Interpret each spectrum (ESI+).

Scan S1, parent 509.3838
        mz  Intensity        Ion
  509.3839        999 precursor
  133.1014        874  C10H13+
  253.1436        643 C14H21O4+
  151.1119        617 C10H15O+
  109.1016        562   C8H13+
   71.0863        225   C5H11+
   81.0705        224    C6H9+
  107.0860        221   C8H11+
   57.0707        220    C4H9+
   95.0861        192   C7H11+
  123.1171        173   C9H15+
   67.0550        161    C5H7+
  169.1224        144 C10H17O2+
   85.1018        144   C6H13+
Call: The ion is C30H53O6+. (p = 0.98). tR 13.1 min.

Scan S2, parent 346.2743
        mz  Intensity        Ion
  346.2743        999 precursor
  328.2636        641 C22H34NO+ (loss of H2O)
  300.2687        370 C21H34N+ (loss of CH2O2)
  310.2531         86 C22H32N+ (loss of 2 H2O)
Call: The ion is C22H36NO2+. (p = 1.00). tR 13.1 min.

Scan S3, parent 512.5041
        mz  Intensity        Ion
  494.4931        999 C32H64NO2+ (loss of H2O)
  284.2948        521 C18H38NO+
  266.2843        340 C18H36N+
  228.2324        338 C14H30NO+
  512.5011        126 precursor
   60.0452        110  C2H6NO+
  302.3055         98 C18H40NO2+
   95.0861         90   C7H11+
   81.0705         80    C6H9+
  476.4824         74 C32H62NO+ (loss of 2 H2O)
  109.1016         55   C8H13+
   67.0550         50    C5H7+
   97.1017         47   C7H13+
  254.2841         43
Call: The ion is C32H66NO3+. Class: Sphingolipids. Possibly formed in the source. (p = 1.00). tR 13.2 min.

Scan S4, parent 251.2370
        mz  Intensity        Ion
  251.2370        999 precursor
  153.1275        232 C10H17O+ (loss of C7H14)
  169.1588        158 C11H21O+ (loss of C6H10)
   95.0861        158   C7H11+
   69.0706        118    C5H9+
   81.0705        100    C6H9+
   83.0861         91   C6H11+
  109.1016         90   C8H13+
  153.0699         84
  135.1170         80  C10H15+
   95.0497         76   C6H7O+
  121.1015         69   C9H13+
  233.0365         67
   67.0549         65    C5H7+
Call: C17H31O+; most likely C17H30O as [M+H]+. No structure assigned. Class: Organooxygen compounds. (p = 0.81). tR 13.3 min.
Possible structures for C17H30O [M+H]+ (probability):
CCCCCCCCC(=O)C=CC1CCCCC1 (in silico), p=0.11
not listed, p=0.89

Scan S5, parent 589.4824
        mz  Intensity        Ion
  589.4826        999 precursor
  277.2163        696 C18H29O2+
   95.0861        245   C7H11+
   81.0706        234    C6H9+
   71.0863        208   C5H11+
  109.1016        165   C8H13+
   57.0707        152    C4H9+
   67.0550        149    C5H7+
   93.0704        130    C7H9+
  161.1326        129  C12H17+
   85.1018        126   C6H13+
  313.2737        125 C19H37O3+
   83.0862        123   C6H11+
  295.2268        121 C18H31O3+
Call: The ion is C37H65O5+. This ion alone may not settle the call. (p = 0.95). tR 13.3 min.

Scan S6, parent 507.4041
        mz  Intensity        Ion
  507.4045        999 precursor
   81.0705        328    C6H9+
   95.0861        225   C7H11+
   67.0549        203    C5H7+
   57.0706        196    C4H9+
   93.0705        195    C7H9+
  149.1326        172  C11H17+
   71.0862        166   C5H11+
   83.0862        164   C6H11+
  107.0860        147   C8H11+
   85.1018        121   C6H13+
  109.1016        113   C8H13+
  133.1014        112  C10H13+
  195.1381        103 C12H19O2+
Call: Tentative composition C31H55O5+. tR 13.3 min.

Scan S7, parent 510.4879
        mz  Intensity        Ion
  510.4884        999 precursor
  284.2948        226 C18H38NO+
  266.2843        190 C18H36N+
  244.2272        115 C14H30NO2+
   60.0451         76  C2H6NO+
   95.0861         74   C7H11+
  492.4778         66 C32H62NO2+ (loss of H2O)
   81.0705         63    C6H9+
  109.1016         42   C8H13+
   97.1017         41   C7H13+
   83.0861         41   C6H11+
   69.0706         38    C5H9+
   67.0549         38    C5H7+
  254.2842         35 C17H36N+
Call: The ion is C32H64NO3+. Class: Sphingolipids. (p = 1.00). tR 13.4 min.

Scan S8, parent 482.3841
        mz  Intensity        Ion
  170.1177        999 C9H16NO2+
  482.3852        332 precursor
  125.0964        157  C8H13O+
  107.0860        152   C8H11+
  135.0806        133  C9H11O+
  153.0911        119 C9H13O2+
   97.1017        114   C7H13+
  142.1228         87 C8H16NO+
  124.1124         68  C8H14N+
  284.2948         62 C18H38NO+
  266.2844         62 C18H36N+
   83.0861         60   C6H11+
  303.3282         60
   81.0705         56    C6H9+
Call: The ion is best explained as C28H52NO5+. tR 13.5 min.

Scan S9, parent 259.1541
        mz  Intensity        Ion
  125.0964        999  C8H13O+
  259.1544        922 precursor
   97.1018        604   C7H13+
  189.1123        599
  203.1279        559 C10H19O4+ (loss of C3H4O)
  107.0860        208   C8H11+
  153.0911        178 C9H13O2+
  135.0806        171  C9H11O+
   83.0862        148   C6H11+
  171.1017         95
   67.0550         70    C5H7+
   55.0550         66    C4H7+
   57.0343         65   C3H5O+
  157.1224         63 C9H17O2+
Call: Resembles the [M+H]+ spectrum of Diethyl 2-methyl-3-oxosuccinate (CCOC(=O)C(=O)C(C)C(=O)OCC, m/z 203.0914); the precursor differs by +C4H8. Ion C13H23O5+, neutral C13H22O5. The scaffold is a hypothesis. tR 13.6 min.

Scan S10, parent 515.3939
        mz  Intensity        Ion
  313.2738        999 C19H37O3+
  259.1542        415 C13H23O5+
  497.3836        365 C29H53O6+ (loss of H2O)
  125.0964        322  C8H13O+
  203.1279        234 C10H19O4+
   97.1018        219   C7H13+
  189.1122        133 C9H17O4+
   83.0862         92   C6H11+
   57.0707         87    C4H9+
   71.0863         85   C5H11+
  227.1278         84 C12H19O4+
  153.0912         81 C9H13O2+
  303.3436         79
  220.2627         73
Call: C29H55O7+; most likely C29H54O7 as [M+H]+. No structure assigned. Class: Glycerolipids. (p = 0.99). tR 13.7 min.
Possible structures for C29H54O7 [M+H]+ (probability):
CCCCCCCCCCCCCCCC(=O)OCC(CO)OC(=O)CCCCCCCC(=O)OC (in silico), p=0.06
CCCCCCCCCCCCCCCC(=O)OC(CO)COC(=O)CCCCCCCC(=O)OC (in silico), p=0.05
not listed, p=0.89

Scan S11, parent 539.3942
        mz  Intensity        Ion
  539.3941        999 precursor
  181.1224        474 C11H17O2+
  135.1170        358  C10H15+
  245.1386        258 C12H21O5+
  227.1279        254 C12H19O4+
  163.1118        253 C11H15O+
  284.2668        222
   95.0861        195   C7H11+
   57.0707        177    C4H9+
   71.0862        154   C5H11+
  121.1016        143   C9H13+
  109.1016        142   C8H13+
   81.0706        138    C6H9+
   85.1018        135   C6H13+
Call: The ion is C31H55O7+. (p = 0.93). tR 13.8 min.

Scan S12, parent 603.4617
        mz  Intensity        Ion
  273.1850        999 C18H25O2+
  603.4616        727 precursor
  313.2737        492 C19H37O3+
  291.1960        366 C18H27O3+
  585.4515        314 C37H61O5+ (loss of H2O)
   95.0861        300   C7H11+
   81.0705        276    C6H9+
  245.1900        254 C17H25O+
  347.2210        205
  161.0961        179 C11H13O+
   71.0863        175   C5H11+
  109.1016        175   C8H13+
  133.1013        169  C10H13+
  119.0859        157   C9H11+
Call: Tentative composition C37H63O6+. (p = 0.82). tR 13.9 min.

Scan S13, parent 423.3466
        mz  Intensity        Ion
  423.3477        999 precursor
   83.0862        465   C6H11+
  303.3311        230
   57.0706        181    C4H9+
   71.0862        167   C5H11+
   55.0550        164    C4H7+
   95.0862        150   C7H11+
   85.1017        144   C6H13+
   69.0707        135    C5H9+
  109.1015        132   C8H13+
   81.0705        120    C6H9+
  111.0807        118  C7H11O+
  239.2375         93 C16H31O+
   55.0187         88   C3H3O+
Call: The ion is C26H47O4+. (p = 0.94). tR 13.9 min.

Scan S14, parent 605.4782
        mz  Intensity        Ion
  275.2007        999 C18H27O2+
  605.4793        873 precursor
  313.2738        785 C19H37O3+
  293.2111        349 C18H29O3+
  109.1019        340   C8H13+
   95.0861        336   C7H11+
  349.2375        298 C21H33O4+
   71.0862        292   C5H11+
   81.0706        290    C6H9+
  125.0966        231  C8H13O+
   83.0862        228   C6H11+
  587.4663        219
   69.0708        213    C5H9+
  257.1904        193 C18H25O+
Call: The ion is C37H65O6+. (p = 0.94). tR 14.0 min.

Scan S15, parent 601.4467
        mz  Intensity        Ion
  273.1850        999 C18H25O2+
  601.4472        722 precursor
  291.1957        255 C18H27O3+
  311.2580        250 C19H35O3+
  347.2217        249 C21H31O4+
  289.1797        195
  583.4359        185 C37H59O5+ (loss of H2O)
  303.3354        179
  245.1906        163 C17H25O+
  147.0806        156 C10H11O+
   81.0705        153    C6H9+
  145.1015        142  C11H13+
  121.1016        136   C9H13+
  271.1694        135 C18H23O2+
Call: The ion is C37H61O6+. (p = 0.94). tR 14.0 min.

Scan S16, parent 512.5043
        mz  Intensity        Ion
  494.4934        999 C32H64NO2+ (loss of H2O)
  284.2950        597 C18H38NO+
  228.2325        352 C14H30NO+
  266.2844        343 C18H36N+
   60.0451        119
  512.5042        109 precursor
   95.0861        100   C7H11+
  302.3057         99 C18H40NO2+
   81.0706         72
  476.4831         62 C32H62NO+ (loss of 2 H2O)
  109.1017         48   C8H13+
  254.2844         45 C17H36N+
   83.0862         45
   67.0549         41
Call: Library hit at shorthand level: Cer 32:0;O2 | C32H65NO3 | [M+H]+. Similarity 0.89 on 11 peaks. tR 14.1 min.

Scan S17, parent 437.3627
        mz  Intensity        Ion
  437.3628        999 precursor
   79.0549        404    C6H7+
  107.0860        277   C8H11+
   57.0706        198    C4H9+
   71.0862        187   C5H11+
   97.1016        186   C7H13+
   95.0861        185   C7H11+
   81.0705        168    C6H9+
   55.0550        164    C4H7+
   83.0862        133   C6H11+
   85.1018        129   C6H13+
  109.1016        105   C8H13+
  125.0964        105  C8H13O+
  239.2371        104 C16H31O+
Call: The ion is C27H49O4+. (p = 0.98). tR 14.1 min.

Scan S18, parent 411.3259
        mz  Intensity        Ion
  191.1067        999 C12H15O2+
  411.3255        973 precursor
  173.0962        530 C12H13O+
  393.3150        448 C28H41O+ (loss of H2O)
   69.0706        262    C5H9+
  175.1118        261 C12H15O+
  215.1431        120 C15H19O+
  303.3463        116
  217.8551         97
  213.1275         70 C15H17O+
   83.0861         56   C6H11+
  267.1748         49 C19H23O+
  231.1381         44 C15H19O2+
   95.0860         43   C7H11+
Call: The ion is C28H43O2+. Class: Steroids and steroid derivatives. (p = 1.00). tR 14.3 min.
Possible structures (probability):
Ergosterol peroxide, CC(C)C(C)C=CC(C)C1CCC2C1(C)CCC1C23C=CC2(CC(O)CCC12C)OO3 as [M+H-H2O]+, p=0.26
C=C(CCC(C)C1CCC2C3=C(CCC21C)C1(C)CCC(O)CC1=CC3=O)C(C)C as [M+H]+ (in silico), p=0.12
not listed, p=0.62

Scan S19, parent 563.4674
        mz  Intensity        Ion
  563.4674        999 precursor
  155.1067        412 C9H15O2+
   95.0861        336   C7H11+
   81.0705        294    C6H9+
  303.3475        234
  109.1015        212   C8H13+
  141.1274        209  C9H17O+
  223.2057        208 C15H27O+
  218.0279        205
  251.2003        198
  218.0146        153
  303.3263        146
  313.2736        143 C19H37O3+
   57.0706        139    C4H9+
Call: Tentative composition C35H63O5+. (p = 0.87). tR 14.3 min.
Possible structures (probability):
CCCCCCCCCCCCC(O)C1CCC(C(O)CCCCCCCCCC=CCC2=CC(C)OC2=O)O1 as [M+H]+, p=0.15
Giganin, CCCCCCCCCCCCCCC(O)C(O)CCC=CCCC(O)CCCCCC(O)CC1=CC(C)OC1=O as [M+H-H2O]+, p=0.06
not listed, p=0.79

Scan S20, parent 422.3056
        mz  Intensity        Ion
  376.3000        999 C27H38N+ (loss of CH2O2)
  404.2950        650 C28H38NO+ (loss of H2O)
  422.3052        493 precursor
  303.3385         41
Call: The ion is C28H40NO2+. Class: Prenol lipids. (p = 0.98). tR 14.4 min.

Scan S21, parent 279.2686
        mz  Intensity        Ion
  279.2683        999 precursor
   97.0654        381   C6H9O+
  219.0568        234
   95.0862        186   C7H11+
   81.0706        149    C6H9+
  218.1135        126
  109.1014        105   C8H13+
   83.0860        101   C6H11+
  121.1013        100   C9H13+
   55.0186         96   C3H3O+
  123.1170         88   C9H15+
  111.0807         88  C7H11O+
  125.0963         86  C8H13O+
  261.2577         83 C19H33+ (loss of H2O)
Call: The ion is C19H35O+. (p = 1.00). tR 14.5 min.

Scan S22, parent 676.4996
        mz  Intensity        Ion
  482.4569        999 C30H60NO3+
  284.2948        329 C18H38NO+
  266.2843        322 C18H36N+
  500.4673        251 C30H62NO4+
  216.1959        161 C12H26NO2+
  464.4462         87 C30H58NO2+
   60.0451         67  C2H6NO+
  303.3363         51
   95.0861         51   C7H11+
  254.2847         46 C17H36N+
   81.0705         45    C6H9+
   97.1016         33
   83.0862         31
  658.4922         29
Call: C36H70NO10+; most likely C36H69NO10 as [M+H]+. No structure assigned. (p = 0.96). tR 14.6 min.
Possible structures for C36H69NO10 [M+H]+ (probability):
CCCCCCCCCCCCCCCC(O)C(COC1OC(C(=O)O)C(O)C(O)C1O)NC(=O)C(O)CCCCCCCCCC (in silico), p=0.19
not listed, p=0.81

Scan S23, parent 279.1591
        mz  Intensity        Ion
  149.0236        999  C8H5O3+
  219.0569        586
  167.0343        105  C8H7O4+
   71.0863         95   C5H11+
  249.1504         86
  121.1012         82   C9H13+
  228.7421         81
  208.8896         73
  129.1043         72
  224.7879         70
  109.9061         67
Call: C16H23O4+; most likely C16H22O4 as [M+H]+. No structure assigned. Class: Benzene and substituted derivatives. (p = 0.98). tR 14.7 min.
Possible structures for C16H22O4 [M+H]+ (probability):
Octyl hydrogen phthalate, CCCCCCCCOC(=O)c1ccccc1C(=O)O, p=0.43
MEHP, CCCCC(CC)COC(=O)c1ccccc1C(=O)O, p=0.05
Diisobutyl phthalate, CC(C)COC(=O)c1ccccc1C(=O)OCC(C)C, p=0.04
1-O-pentyl 2-O-propan-2-yl benzene-1,2-dicarboxylate, CCCCCOC(=O)c1ccccc1C(=O)OC(C)C, p=0.04
not listed, p=0.44

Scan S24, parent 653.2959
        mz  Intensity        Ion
  653.2969        999 precursor
  579.2605        950 C34H35N4O5+ (loss of C3H6O2)
  535.2709        450
  503.2444        428
  465.2288        335
  594.2836        200 C35H38N4O5+•
  621.2711        180 C36H37N4O6+ (loss of CH4O)
  480.2526        125
  479.2443         71
  561.2498         63 C34H33N4O4+ (loss of C3H8O3)
  593.2761         57 C35H37N4O5+ (loss of C2H4O2)
  551.2639         51
  185.0297         43
  303.3364         37
Call: C37H41N4O7+; most likely C37H40N4O7 as [M+H]+. No structure assigned. (p = 0.96). tR 14.7 min.
Possible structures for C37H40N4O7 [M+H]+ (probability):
C=Cc1c(C)c2cc3nc(c4c5nc(cc6[nH]c(cc1[nH]2)c(C)c6CC)C(C)=C5C(=O)OC4(OC)C(=O)OC)C(CCC(=O)OC)C3C, p=0.30
C=Cc1c2[nH]c(c1C)C=C1N=C(C(=C(O)C(=O)OC)C3=NC(=CC4=NC(=C2)C(C)=C4CC)C(C)=C3C(=O)OC)C(CCC(=O)OC)C1C, p=0.24
CCC1=C(C=O)c2cc3[nH]c(cc4nc(c5c6[nH]c(cc1n2)c(C)c6C(=O)C5(OC)C(=O)OC)C(CCC(=O)OC)C4C)c(C)c3CC (in silico), p=0.03
not listed, p=0.43

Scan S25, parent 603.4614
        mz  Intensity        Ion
  273.1851        999 C18H25O2+
  291.1963        357 C18H27O3+
  603.4634        313 precursor
  313.2753        273 C19H37O3+
  585.4510        207 C37H61O5+ (loss of H2O)
  347.2215        199 C21H31O4+
  245.1899        194 C17H25O+
  161.0965        157 C11H13O+
  303.3398        142
  193.1223        126 C12H17O2+
  145.1011         92  C11H13+
   57.0707         87    C4H9+
  255.1748         82 C18H23O+
   95.0862         75   C7H11+
Call: Tentative composition C37H63O6+. (p = 0.82). tR 14.7 min.

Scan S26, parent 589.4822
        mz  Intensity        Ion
  313.2738        999 C19H37O3+
  589.4830        900 precursor
  259.2058        836 C18H27O+
  277.2163        477 C18H29O2+
  241.1952        446  C18H25+
  161.1327        442  C12H17+
   95.0861        375   C7H11+
  175.1483        358  C13H19+
   57.0706        303    C4H9+
  303.3459        284
  147.1169        278  C11H15+
  333.2420        275
   81.0706        264    C6H9+
   85.1018        224   C6H13+
Call: C37H65O5+; most likely C37H64O5 as [M+H]+. No structure assigned. Class: Glycerolipids. (p = 0.91). tR 14.7 min.

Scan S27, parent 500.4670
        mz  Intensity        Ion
  482.4568        999 C30H60NO3+ (loss of H2O)
  284.2948        366 C18H38NO+
  266.2843        335 C18H36N+
  216.1959        154 C12H26NO2+
  464.4464         90 C30H58NO2+ (loss of 2 H2O)
   60.0451         82  C2H6NO+
   95.0861         71   C7H11+
  254.2843         64 C17H36N+
  500.4672         62 precursor
   81.0705         55    C6H9+
   83.0862         47   C6H11+
   97.1017         45   C7H13+
  109.1016         38
   67.0550         35
Call: The ion is C30H62NO4+. Class: Sphingolipids. (p = 1.00). tR 14.8 min.

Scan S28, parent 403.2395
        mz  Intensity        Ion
  347.1773        999 C20H28O3P+ (loss of C4H8)
  235.0521        841 C12H12O3P+
  291.1146        786 C16H20O3P+
   57.0707        114    C4H9+
  403.2401         40 precursor
  388.2037         37
  332.1413         28
   95.0496         26
Call: C24H36O3P+; most likely C24H35O3P as [M+H]+. No structure assigned. Class: Benzene and substituted derivatives. (p = 0.97). tR 14.8 min.
Possible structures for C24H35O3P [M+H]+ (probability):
CC(C)(C)c1ccc(OP(O)Oc2ccc(C(C)(C)C)cc2C(C)(C)C)cc1, p=0.12
CC(C)(C)c1ccc(OP(O)Oc2ccccc2C(C)(C)C)c(C(C)(C)C)c1, p=0.09
CCCCOP(Oc1ccc(C(C)(C)C)cc1)Oc1ccc(C(C)(C)C)cc1 (in silico), p=0.04
not listed, p=0.75

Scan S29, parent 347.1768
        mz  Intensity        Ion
  235.0520        999 C12H12O3P+
  291.1146        730 C16H20O3P+ (loss of C4H8)
  347.1772        442 precursor
   57.0707        141    C4H9+
   95.0497         67
  332.1406         29
  303.3376         27
  276.0789         24
Call: C20H28O3P+; most likely C20H27O3P as [M+H]+. No structure assigned. Class: Benzene and substituted derivatives. (p = 0.99). tR 14.8 min.
Possible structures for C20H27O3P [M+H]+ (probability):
CC(C)(C)c1ccc(O[PH](=O)Oc2ccc(C(C)(C)C)cc2)cc1 (in silico), p=0.11
bis(4-butan-2-ylphenyl) hydrogen phosphite, CCC(C)c1ccc(OP(O)Oc2ccc(C(C)CC)cc2)cc1, p=0.06
bis(3-tert-butylphenyl) hydrogen phosphite, CC(C)(C)c1cccc(OP(O)Oc2cccc(C(C)(C)C)c2)c1, p=0.04
CC(C)(C)c1ccccc1O[PH](=O)Oc1ccccc1C(C)(C)C (in silico), p=0.03
(4-tert-butylphenoxy)-(4-tert-butylphenyl)phosphinic acid, CC(C)(C)c1ccc(OP(=O)(O)c2ccc(C(C)(C)C)cc2)cc1, p=0.03
not listed, p=0.73

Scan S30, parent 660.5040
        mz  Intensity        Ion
  466.4621        999 C30H60NO2+
  484.4722        377 C30H62NO3+
  284.2951        360 C18H38NO+
  200.2009        267 C12H26NO+
  266.2842        213 C18H36N+
  303.3326        125
  302.3058         79 C18H40NO2+
   60.0452         53  C2H6NO+
   95.0861         50   C7H11+
  448.4503         45
  642.4942         42 C36H68NO8+ (loss of H2O)
   81.0705         41    C6H9+
  109.1017         40   C8H13+
  483.4589         29
Call: C36H70NO9+; most likely C36H69NO9 as [M+H]+. No structure assigned. Class: Sphingolipids. (p = 0.98). tR 14.9 min.
Possible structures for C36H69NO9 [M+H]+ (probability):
CCCCCCCCCCCCCCCC(O)C(COC1OC(C(=O)O)C(O)C(O)C1O)NC(=O)CCCCCCCCCCC (in silico), p=0.20
not listed, p=0.80

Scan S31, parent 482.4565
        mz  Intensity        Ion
  482.4569        999 precursor
  284.2948        226 C18H38NO+
  266.2842        201 C18H36N+
  216.1959        125 C12H26NO2+
   95.0860         82   C7H11+
   60.0451         71  C2H6NO+
  464.4464         70 C30H58NO2+ (loss of H2O)
   81.0705         66    C6H9+
   83.0861         52   C6H11+
   97.1017         50   C7H13+
  109.1016         43   C8H13+
   67.0549         41    C5H7+
   69.0706         36    C5H9+
  254.2841         34
Call: The ion is C30H60NO3+. Class: Sphingolipids. (p = 1.00). tR 15.0 min.

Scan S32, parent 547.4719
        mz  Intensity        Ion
  547.4720        999 precursor
   95.0861        336   C7H11+
   81.0705        279    C6H9+
   67.0549        190    C5H7+
  109.1016        168   C8H13+
  303.3403        150
   57.0706        141    C4H9+
  121.1014        136   C9H13+
   83.0861        130   C6H11+
  123.1169        117   C9H15+
  218.0089        116
   71.0862        111   C5H11+
  135.1169        109  C10H15+
   97.1018        106   C7H13+
Call: C35H63O4+; most likely C35H64O5 as [M+H-H2O]+. No structure assigned. Class: Glycerolipids. (p = 0.91). tR 15.2 min.

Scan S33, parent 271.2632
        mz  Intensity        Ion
  271.2632        999 precursor
   57.0707        181    C4H9+
  103.0758        152 C5H11O2+
   71.0862         90   C5H11+
  117.0913         86 C6H13O2+
   83.0861         63   C6H11+
   69.0705         58    C5H9+
   85.1017         55   C6H13+
   55.0550         42    C4H7+
   97.1017         39   C7H13+
   81.0704         34    C6H9+
   97.0652         31   C6H9O+
   95.0859         31   C7H11+
  121.1014         30   C9H13+
Call: C17H35O2+; most likely C17H34O2 as [M+H]+. No structure assigned. Class: Fatty Acyls. (p = 0.98). tR 15.3 min.
Possible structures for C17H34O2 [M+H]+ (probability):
Methyl hexadecanoate, CCCCCCCCCCCCCCCC(=O)OC, p=0.38
not listed, p=0.62

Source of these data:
Listed for the study as a whole: Synechococcus, environmental samples
Instrument: Orbitrap QExactive HF
Preparation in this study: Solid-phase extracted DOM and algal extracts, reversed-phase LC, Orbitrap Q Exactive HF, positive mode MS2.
Material: algal extract
Study: DOM Interlab-LCMS 2021 - lab15
